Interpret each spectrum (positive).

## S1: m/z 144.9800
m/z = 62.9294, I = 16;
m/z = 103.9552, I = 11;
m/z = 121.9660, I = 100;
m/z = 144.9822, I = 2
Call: No confident match or formula. RT 612 s.

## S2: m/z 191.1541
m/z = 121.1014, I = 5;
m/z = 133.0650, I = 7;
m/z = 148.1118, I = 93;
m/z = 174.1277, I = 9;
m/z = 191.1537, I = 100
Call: Likely formula C12H18N2 ([M+H]+, ion C12H19N2+). Estimated probability 0.93. RT 501 s.
Peak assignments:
  m/z 121.1014 C9H13+ loss of C3H6N2
  m/z 148.1118 C10H14N+ loss of C2H5N
  m/z 174.1277 C12H16N+ loss of NH3
  m/z 191.1537 precursor

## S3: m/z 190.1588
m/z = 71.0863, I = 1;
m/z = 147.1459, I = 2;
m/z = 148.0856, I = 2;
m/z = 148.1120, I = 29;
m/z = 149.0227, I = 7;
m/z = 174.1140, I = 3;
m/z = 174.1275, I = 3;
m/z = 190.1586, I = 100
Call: Ion formula C13H20N+; adduct and structure open. Estimated probability 1.00. RT 545 s.
Peak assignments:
  m/z 71.0863 C5H11+
  m/z 148.1120 C10H14N+ loss of C3H6
  m/z 174.1275 C12H16N+ loss of CH4
  m/z 190.1586 precursor
Structure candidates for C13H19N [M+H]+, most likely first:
  4% 3,3-dimethyl-6-propan-2-yl-1,2-dihydroindole, CC(C)c1ccc2c(c1)NCC2(C)C
  4% 2-methyl-8-propan-2-yl-1,2,3,4-tetrahydroquinoline, CC1CCc2cccc(C(C)C)c2N1
  4% 3,3-dimethyl-7-propan-2-yl-1,2-dihydroindole, CC(C)c1cccc2c1NCC2(C)C
  88% something else

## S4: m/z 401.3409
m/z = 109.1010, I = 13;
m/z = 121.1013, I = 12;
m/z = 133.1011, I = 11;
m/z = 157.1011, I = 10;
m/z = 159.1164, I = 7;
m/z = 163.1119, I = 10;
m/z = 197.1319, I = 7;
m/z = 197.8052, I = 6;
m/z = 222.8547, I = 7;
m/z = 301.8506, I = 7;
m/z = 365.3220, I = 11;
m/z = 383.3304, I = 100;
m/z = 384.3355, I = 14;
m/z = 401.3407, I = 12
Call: Ion formula C27H45O2+; adduct and structure open. Class: Steroids and steroid derivatives. Estimated probability 1.00. RT 502 s.
Peak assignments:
  m/z 109.1010 C8H13+
  m/z 121.1013 C9H13+
  m/z 133.1011 C10H13+
  m/z 157.1011 C12H13+
  m/z 159.1164 C12H15+
  m/z 163.1119 C11H15O+
  m/z 197.1319 C15H17+
  m/z 383.3304 C27H43O+ loss of H2O
  m/z 401.3407 precursor

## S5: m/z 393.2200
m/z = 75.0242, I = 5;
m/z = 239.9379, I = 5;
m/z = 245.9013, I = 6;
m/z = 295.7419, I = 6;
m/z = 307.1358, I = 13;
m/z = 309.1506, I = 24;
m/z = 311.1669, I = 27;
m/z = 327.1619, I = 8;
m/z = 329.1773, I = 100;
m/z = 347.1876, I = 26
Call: Unassigned. RT 494 s.

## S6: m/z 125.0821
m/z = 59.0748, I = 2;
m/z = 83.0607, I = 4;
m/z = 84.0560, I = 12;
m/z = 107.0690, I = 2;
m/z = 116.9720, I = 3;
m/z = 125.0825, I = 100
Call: Ion formula C5H9N4+; adduct and structure open. Estimated probability 0.99. RT 623 s.
Peak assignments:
  m/z 83.0607 C4H7N2+ loss of CH2N2
  m/z 84.0560 C3H6N3+ loss of C2H3N
  m/z 125.0825 precursor

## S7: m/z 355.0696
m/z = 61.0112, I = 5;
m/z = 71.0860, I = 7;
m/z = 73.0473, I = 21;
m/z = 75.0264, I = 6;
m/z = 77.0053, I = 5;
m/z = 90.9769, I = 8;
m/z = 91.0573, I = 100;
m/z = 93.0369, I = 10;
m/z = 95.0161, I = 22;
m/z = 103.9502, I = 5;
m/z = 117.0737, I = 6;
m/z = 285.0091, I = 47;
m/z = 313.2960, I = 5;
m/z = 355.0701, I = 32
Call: No annotation. RT 493 s.

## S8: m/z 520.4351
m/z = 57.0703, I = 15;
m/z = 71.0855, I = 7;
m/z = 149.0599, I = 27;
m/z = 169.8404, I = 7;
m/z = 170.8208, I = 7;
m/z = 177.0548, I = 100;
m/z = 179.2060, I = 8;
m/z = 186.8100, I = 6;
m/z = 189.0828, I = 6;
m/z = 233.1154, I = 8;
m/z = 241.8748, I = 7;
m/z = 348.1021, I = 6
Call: Likely formula C32H54O4 ([M+NH4]+, ion C32H58NO4+). Estimated probability 0.97. RT 601 s.
Peak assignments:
  m/z 57.0703 C4H9+
  m/z 71.0855 C5H11+
  m/z 149.0599 C9H9O2+
  m/z 177.0548 C10H9O3+

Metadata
Organism or sample type: Rattus
Mass spectrometer: Q Exactive
Preparation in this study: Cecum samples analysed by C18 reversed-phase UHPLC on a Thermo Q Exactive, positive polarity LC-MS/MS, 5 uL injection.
Material: cecum
Method: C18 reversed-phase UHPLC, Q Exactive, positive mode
Dataset: SEED - Rat Cecum
Keywords: SEED, CMI, rat, cecum
MassIVE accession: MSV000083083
